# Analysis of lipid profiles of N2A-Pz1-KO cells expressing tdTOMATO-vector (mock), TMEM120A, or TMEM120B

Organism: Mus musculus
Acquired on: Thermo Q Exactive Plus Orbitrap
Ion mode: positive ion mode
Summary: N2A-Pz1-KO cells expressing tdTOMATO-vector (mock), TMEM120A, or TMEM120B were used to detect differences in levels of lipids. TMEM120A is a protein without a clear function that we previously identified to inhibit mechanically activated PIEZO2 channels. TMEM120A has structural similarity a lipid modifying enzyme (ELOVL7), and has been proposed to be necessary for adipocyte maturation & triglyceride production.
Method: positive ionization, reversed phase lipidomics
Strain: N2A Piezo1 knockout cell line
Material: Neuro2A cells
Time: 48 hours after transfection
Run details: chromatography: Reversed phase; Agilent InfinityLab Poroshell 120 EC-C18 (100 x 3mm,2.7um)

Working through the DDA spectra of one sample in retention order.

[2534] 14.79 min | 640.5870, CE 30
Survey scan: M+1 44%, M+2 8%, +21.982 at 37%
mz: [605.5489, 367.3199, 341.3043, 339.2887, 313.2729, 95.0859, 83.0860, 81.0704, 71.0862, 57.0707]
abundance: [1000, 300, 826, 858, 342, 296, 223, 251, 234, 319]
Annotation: Assigned ions: 95.0859 C7H11+, 57.0707 C4H9+. DG 36:1, C39H74O5, [M+NH4]+; diacylglycerol by its class-specific fragments.

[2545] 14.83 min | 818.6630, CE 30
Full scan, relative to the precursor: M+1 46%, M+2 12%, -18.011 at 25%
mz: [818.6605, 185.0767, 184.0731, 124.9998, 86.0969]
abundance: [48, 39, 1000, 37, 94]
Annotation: PC 38:0, C46H92NO8P, [M+H]+; phosphatidylcholine by its class-specific fragments.

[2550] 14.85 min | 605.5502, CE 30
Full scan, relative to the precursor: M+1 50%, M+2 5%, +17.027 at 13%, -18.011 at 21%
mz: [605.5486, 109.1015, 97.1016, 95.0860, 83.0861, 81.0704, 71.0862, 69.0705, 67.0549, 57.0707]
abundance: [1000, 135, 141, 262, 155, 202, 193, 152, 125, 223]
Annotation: Ion C39H73O4+, likely [M+H-H2O]+ of C39H74O5; structure open. Class: Glycerolipids.

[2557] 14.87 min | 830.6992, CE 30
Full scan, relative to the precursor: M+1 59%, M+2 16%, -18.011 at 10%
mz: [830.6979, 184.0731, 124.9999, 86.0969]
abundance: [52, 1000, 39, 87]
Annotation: [M+H]+ of PC O-40:1, C48H96NO7P (rule-based lipid annotation).

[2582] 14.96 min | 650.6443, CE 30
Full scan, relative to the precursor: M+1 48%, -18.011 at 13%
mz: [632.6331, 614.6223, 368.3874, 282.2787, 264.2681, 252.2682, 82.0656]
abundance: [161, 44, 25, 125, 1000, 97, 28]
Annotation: Fragments are those of a ceramide. Mass fits Cer 18:1;O2/24:0, C42H83NO3, as [M+H]+.

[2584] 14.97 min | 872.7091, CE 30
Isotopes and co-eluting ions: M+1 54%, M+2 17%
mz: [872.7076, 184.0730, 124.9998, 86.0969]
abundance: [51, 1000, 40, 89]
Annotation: Peaks explained: 184.0730 C5H15NO4P+, 124.9998 C2H6O4P+, 86.0969 C5H12N+. Ion C50H99NO8P+, likely [M+H]+ of C50H98NO8P; structure open. Class: Glycerophospholipids.

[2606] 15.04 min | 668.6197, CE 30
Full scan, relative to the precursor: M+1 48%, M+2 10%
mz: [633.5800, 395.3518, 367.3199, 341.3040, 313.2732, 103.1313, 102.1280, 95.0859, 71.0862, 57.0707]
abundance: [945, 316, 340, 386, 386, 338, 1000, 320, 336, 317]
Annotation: The ion is C41H82NO5+. Class: Glycerolipids.

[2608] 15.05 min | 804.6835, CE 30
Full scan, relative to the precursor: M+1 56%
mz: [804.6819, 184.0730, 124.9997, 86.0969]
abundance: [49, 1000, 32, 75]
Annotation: [M+H]+ of PC O-38:0, C46H94NO7P (rule-based lipid annotation).

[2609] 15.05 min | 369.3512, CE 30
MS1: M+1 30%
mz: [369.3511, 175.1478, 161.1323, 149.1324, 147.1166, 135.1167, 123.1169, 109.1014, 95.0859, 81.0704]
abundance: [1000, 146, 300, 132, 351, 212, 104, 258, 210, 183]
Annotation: Fragments: 161.1323 C12H17+, 147.1166 C11H15+, 135.1167 C10H15+, 109.1014 C8H13+, 95.0859 C7H11+, 81.0704 C6H9+. The ion is C27H45+. Class: Steroids and steroid derivatives. May be an in-source fragment.

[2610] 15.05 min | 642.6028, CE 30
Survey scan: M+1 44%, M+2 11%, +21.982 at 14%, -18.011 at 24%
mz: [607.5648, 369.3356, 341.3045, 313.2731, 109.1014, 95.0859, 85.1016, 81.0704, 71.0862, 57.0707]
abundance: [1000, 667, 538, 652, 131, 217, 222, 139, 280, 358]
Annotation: diacylglycerol; DG 36:0; C39H76O5; [M+NH4]+.

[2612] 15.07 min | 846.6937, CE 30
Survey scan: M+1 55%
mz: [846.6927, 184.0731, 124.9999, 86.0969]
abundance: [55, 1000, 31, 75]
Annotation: PC 40:0, C48H96NO8P, [M+H]+; phosphatidylcholine by its class-specific fragments. Sum composition; the individual chains are not resolved.

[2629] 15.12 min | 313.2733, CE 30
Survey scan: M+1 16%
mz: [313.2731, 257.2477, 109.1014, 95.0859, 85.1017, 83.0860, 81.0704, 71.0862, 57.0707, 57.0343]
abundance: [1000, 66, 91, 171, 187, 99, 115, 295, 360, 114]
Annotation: The ion is C19H37O3+. Class: Glycerolipids. May be an in-source fragment.

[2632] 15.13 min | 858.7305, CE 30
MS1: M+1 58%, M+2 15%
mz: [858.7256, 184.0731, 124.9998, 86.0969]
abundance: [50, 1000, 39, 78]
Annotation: [M+H]+ of PC O-42:1, C50H100NO7P (rule-based lipid annotation).

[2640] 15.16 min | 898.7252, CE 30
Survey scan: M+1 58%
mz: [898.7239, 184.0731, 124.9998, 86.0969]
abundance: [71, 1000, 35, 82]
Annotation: Ion C52H101NO8P+, likely [M+H]+ of C52H100NO8P; structure open. Class: Glycerophospholipids.

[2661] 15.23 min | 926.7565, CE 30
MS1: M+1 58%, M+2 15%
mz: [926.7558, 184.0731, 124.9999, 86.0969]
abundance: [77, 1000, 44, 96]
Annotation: Lipid PC 46:2 (C54H104NO8P, [M+H]+); chains and positions are not fixed.

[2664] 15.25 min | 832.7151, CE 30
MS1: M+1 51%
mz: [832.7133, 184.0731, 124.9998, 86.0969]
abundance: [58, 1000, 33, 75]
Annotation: Peaks explained: 184.0731 C5H15NO4P+, 86.0969 C5H12N+. [M+H]+ of PC O-40:0, C48H98NO7P (rule-based lipid annotation). Only the total of carbons and double bonds is known.

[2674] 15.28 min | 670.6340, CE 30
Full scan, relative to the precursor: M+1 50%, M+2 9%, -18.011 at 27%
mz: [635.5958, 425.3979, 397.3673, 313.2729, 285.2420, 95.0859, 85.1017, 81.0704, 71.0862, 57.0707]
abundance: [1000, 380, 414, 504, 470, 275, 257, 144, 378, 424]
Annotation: Main product ions: 95.0859 C7H11+, 85.1017 C6H13+, 71.0862 C5H11+, 57.0707 C4H9+. DG 38:0, C41H80O5, [M+NH4]+; diacylglycerol by its class-specific fragments.

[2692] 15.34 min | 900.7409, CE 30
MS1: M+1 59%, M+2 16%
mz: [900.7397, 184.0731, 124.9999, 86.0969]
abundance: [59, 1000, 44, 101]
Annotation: Ion C52H103NO8P+, likely [M+H]+ of C52H102NO8P; structure open. Class: Glycerophospholipids.

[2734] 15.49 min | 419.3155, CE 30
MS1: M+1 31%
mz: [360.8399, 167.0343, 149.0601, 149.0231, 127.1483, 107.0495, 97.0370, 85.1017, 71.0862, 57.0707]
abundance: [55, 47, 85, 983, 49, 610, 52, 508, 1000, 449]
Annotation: Fragment formulas: 149.0231 C8H5O3+, 107.0495 C7H7O+, 85.1017 C6H13+, 71.0862 C5H11+. Ion C26H43O4+, likely [M+H]+ of C26H42O4; structure open.

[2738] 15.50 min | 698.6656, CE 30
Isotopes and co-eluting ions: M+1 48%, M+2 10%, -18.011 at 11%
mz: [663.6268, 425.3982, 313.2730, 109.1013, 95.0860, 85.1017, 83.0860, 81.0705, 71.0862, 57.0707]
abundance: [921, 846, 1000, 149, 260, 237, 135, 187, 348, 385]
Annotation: Fragments: 71.0862 C5H11+, 57.0707 C4H9+. Fragments are those of a diacylglycerol. Mass fits DG 16:0_24:0, C43H84O5, as [M+NH4]+.

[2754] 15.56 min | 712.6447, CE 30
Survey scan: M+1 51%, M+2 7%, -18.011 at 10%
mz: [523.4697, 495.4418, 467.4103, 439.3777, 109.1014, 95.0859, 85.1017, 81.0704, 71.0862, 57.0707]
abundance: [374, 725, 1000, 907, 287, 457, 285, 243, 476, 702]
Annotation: Fragments: 495.4418 C31H59O4+, 467.4103 C29H55O4+, 109.1014 C8H13+, 95.0859 C7H11+, 71.0862 C5H11+, 57.0707 C4H9+. The ion is C43H86NO6+. Class: Glycerolipids.

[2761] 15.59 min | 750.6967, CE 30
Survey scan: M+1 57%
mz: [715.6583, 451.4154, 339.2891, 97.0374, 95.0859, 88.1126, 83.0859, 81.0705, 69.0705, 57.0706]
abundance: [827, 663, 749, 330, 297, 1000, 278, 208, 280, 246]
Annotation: The ion is C47H92NO5+. Class: Glycerolipids.

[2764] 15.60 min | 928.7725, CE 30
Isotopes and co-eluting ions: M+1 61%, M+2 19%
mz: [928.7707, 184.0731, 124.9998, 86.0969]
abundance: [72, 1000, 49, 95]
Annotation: Lipid PC 46:1 (C54H106NO8P, [M+H]+); chains and positions are not fixed.

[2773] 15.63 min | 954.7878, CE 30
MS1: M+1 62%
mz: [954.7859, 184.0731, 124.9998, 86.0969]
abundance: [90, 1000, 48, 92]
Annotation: Peaks explained: 184.0731 C5H15NO4P+, 86.0969 C5H12N+. Lipid PC 48:2 (C56H108NO8P, [M+H]+); chains and positions are not fixed.

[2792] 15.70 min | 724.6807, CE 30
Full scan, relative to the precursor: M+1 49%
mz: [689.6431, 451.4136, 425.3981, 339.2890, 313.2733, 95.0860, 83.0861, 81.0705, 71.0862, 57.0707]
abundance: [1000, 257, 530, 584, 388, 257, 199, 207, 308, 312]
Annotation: Level 3: DG 42:1 | C45H86O5 | [M+NH4]+.

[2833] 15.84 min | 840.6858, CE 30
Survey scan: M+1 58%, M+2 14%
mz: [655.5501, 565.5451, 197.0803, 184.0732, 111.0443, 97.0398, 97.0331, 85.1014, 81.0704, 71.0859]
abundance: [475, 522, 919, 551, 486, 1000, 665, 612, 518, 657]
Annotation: Formula only (level 4): ion C49H95NO7P+; adduct uncertain.

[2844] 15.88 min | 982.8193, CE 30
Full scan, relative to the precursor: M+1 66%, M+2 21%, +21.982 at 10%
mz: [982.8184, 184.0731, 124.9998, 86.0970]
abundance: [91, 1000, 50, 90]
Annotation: Lipid PC 50:2 (C58H112NO8P, [M+H]+); chains and positions are not fixed.

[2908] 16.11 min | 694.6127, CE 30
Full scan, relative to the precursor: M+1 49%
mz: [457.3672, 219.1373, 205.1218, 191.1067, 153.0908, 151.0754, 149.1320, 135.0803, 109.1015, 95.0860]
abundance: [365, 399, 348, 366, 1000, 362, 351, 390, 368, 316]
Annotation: Ion C46H80NO3+, likely [M+NH4]+ of C46H76O3; structure open. Class: Prenol lipids.
Ranked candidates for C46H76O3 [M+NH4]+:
- CCCCCCCCCCCCCCCCCC(=O)Oc1cc2c(c(C)c1C)OC(C)(CCC=C(C)CCC=C(C)CCC=C(C)C)CC2 (in silico): 0.11
- not listed: 0.89

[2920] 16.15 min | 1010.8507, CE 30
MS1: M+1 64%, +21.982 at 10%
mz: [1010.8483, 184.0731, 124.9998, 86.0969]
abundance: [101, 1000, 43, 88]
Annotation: Lipid PC 52:2 (C60H116NO8P, [M+H]+); chains and positions are not fixed.

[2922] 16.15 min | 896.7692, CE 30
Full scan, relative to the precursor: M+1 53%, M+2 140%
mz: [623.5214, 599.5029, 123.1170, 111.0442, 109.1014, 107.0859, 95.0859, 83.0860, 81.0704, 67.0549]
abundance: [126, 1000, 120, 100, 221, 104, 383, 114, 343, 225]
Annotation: Peaks explained: 95.0859 C7H11+, 81.0704 C6H9+, 67.0549 C5H7+. [M+NH4]+ of TG 54:6, C57H98O6 (rule-based lipid annotation).

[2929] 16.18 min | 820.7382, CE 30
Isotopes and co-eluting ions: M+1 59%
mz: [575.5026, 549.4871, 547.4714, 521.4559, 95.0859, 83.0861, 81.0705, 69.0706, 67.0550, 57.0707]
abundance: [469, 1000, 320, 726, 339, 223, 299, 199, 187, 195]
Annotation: triacylglycerol; TG 48:2; C51H94O6; [M+NH4]+.

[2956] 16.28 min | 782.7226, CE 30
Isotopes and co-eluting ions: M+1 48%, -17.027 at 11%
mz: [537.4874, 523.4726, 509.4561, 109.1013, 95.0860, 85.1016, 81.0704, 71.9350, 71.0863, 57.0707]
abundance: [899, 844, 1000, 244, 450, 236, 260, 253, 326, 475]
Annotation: Lipid: TG 45:0 (C48H92O6, [M+NH4]+).

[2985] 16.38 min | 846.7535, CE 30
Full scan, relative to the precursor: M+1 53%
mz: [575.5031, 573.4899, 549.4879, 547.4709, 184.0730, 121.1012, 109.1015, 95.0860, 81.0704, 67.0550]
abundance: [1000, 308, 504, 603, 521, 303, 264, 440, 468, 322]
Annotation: Peaks explained: 549.4879 C35H65O4+, 95.0860 C7H11+, 81.0704 C6H9+, 67.0550 C5H7+. [M+NH4]+ of TG 50:3, C53H96O6 (rule-based lipid annotation).

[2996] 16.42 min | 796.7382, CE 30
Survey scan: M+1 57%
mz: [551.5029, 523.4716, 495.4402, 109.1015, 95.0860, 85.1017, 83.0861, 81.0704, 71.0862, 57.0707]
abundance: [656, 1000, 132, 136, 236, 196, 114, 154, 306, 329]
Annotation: Fragment formulas: 95.0860 C7H11+, 85.1017 C6H13+, 71.0862 C5H11+, 57.0707 C4H9+. triacylglycerol; TG 46:0; C49H94O6; [M+NH4]+. Only the total of carbons and double bonds is known.

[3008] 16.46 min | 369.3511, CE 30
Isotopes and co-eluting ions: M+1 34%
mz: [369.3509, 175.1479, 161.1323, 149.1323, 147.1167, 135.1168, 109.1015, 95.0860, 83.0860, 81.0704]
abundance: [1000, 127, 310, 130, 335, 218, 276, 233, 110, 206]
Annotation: Assigned ions: 161.1323 C12H17+, 147.1167 C11H15+, 109.1015 C8H13+. The ion is C27H45+. Class: Steroids and steroid derivatives.
Ranked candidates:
- Cholestan-3-One, CC(C)CCCC(C)C1CCC2C3CCC4CC(=O)CCC4(C)C3CCC12C as [M+H-H2O]+: 0.18
- 5-beta-cholestan-3-beta,6-beta-diol, CC(C)CCCC(C)C1CCC2C3CC(O)C4CC(O)CCC4(C)C3CCC12C as [M+H-2H2O]+: 0.07
- 5beta-cholestane-3alpha,7alpha-diol, CC(C)CCCC(C)C1CCC2C3C(O)CC4CC(O)CCC4(C)C3CCC12C as [M+H-2H2O]+: 0.06
- 5alpha-Hydroxycholesterol, CC(C)CCCC(C)C1CCC2C3CCC4(O)CC(O)CCC4(C)C3CCC12C as [M+H-2H2O]+: 0.06
- CC(C)CCCC(C)C1CCC2C3CCC4CC(O)CC(O)C4(C)C3CCC12C as [M+H-2H2O]+: 0.05
- not listed: 0.58

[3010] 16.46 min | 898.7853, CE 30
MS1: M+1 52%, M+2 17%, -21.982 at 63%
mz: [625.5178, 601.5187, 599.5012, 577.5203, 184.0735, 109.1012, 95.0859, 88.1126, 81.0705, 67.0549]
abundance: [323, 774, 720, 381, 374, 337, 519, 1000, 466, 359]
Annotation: Level 4: C57H104NO6+.

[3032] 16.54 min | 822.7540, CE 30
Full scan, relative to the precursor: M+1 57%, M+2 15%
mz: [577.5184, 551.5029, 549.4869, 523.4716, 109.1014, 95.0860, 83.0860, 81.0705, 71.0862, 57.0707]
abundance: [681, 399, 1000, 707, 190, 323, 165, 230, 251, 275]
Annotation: Peaks explained: 95.0860 C7H11+, 57.0707 C4H9+. Lipid: TG 48:1 (C51H96O6, [M+NH4]+).

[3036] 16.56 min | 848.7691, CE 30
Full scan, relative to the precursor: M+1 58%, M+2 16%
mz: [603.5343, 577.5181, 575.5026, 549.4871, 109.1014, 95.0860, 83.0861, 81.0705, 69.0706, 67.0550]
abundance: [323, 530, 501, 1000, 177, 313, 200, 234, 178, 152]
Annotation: Level 3: TG 50:2 | C53H98O6 | [M+NH4]+.
